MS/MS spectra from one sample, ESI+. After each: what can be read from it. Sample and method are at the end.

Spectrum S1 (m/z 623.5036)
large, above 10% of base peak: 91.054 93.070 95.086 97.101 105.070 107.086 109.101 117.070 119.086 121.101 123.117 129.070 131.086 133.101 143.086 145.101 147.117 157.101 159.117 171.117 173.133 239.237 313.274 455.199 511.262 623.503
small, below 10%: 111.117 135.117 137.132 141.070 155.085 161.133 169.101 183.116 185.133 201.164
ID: Likely formula C41H68O5 ([M+H-H2O]+, ion C41H67O4+). It comes off at 39.6 min.

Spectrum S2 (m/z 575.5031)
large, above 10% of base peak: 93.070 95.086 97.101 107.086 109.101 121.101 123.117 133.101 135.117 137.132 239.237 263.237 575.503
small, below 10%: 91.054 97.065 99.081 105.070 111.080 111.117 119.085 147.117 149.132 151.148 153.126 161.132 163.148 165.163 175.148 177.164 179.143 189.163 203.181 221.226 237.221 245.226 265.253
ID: Ion formula C37H67O4+; adduct and structure open. Likely class: Glycerolipids. It comes off at 40.4 min.

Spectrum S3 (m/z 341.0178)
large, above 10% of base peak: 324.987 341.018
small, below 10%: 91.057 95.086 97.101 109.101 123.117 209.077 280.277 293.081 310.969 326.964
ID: No annotation. It comes off at 39.2 min.

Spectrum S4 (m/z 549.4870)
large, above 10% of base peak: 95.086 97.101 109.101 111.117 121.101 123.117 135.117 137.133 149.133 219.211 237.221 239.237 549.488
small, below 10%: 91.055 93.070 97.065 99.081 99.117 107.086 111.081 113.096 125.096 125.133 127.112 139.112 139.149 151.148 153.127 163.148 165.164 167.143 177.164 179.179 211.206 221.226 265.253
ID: Likely formula C35H66O5 ([M+H-H2O]+, ion C35H65O4+). Likely class: Glycerolipids. It comes off at 40.1 min.

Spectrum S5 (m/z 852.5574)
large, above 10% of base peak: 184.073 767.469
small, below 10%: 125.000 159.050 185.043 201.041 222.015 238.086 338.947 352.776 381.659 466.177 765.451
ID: [M+H]+ of PC 42:11, C50H78NO8P (rule-based lipid annotation). Sum composition; the individual chains are not resolved. It comes off at 40.5 min.

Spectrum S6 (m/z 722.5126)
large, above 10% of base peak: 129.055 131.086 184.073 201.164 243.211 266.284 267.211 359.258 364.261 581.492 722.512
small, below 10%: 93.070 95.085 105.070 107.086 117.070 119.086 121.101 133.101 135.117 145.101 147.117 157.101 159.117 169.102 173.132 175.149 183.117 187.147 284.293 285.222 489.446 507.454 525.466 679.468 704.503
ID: Ion formula C41H73NO7P+; adduct and structure open. It comes off at 39.5 min.

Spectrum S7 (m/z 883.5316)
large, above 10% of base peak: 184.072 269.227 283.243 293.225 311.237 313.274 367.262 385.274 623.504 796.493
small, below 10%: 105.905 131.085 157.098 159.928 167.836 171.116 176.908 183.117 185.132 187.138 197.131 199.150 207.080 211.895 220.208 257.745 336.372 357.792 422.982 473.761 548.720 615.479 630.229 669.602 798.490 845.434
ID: [M+H]+ of PI 38:6, C47H79O13P. It comes off at 38.8 min.

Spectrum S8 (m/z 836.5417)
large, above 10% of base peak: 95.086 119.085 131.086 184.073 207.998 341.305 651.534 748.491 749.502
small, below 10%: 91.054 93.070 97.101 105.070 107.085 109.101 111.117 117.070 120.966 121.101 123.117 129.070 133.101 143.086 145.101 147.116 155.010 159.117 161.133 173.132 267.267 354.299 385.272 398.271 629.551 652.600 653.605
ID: Fragments are those of a phosphatidylserine. Mass fits PS 40:6, C46H78NO10P, as [M+H]+. Sum composition; the individual chains are not resolved. It comes off at 39.7 min.

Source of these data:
Organism: Mus musculus
MS platform: LTQ Orbitrap Velos Pro
Method: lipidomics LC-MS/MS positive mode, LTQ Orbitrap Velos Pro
Material: lung
Time: 1 days
Title: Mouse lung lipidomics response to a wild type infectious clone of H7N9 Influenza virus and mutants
Tags: omics, lipidomics, H7N9
Repository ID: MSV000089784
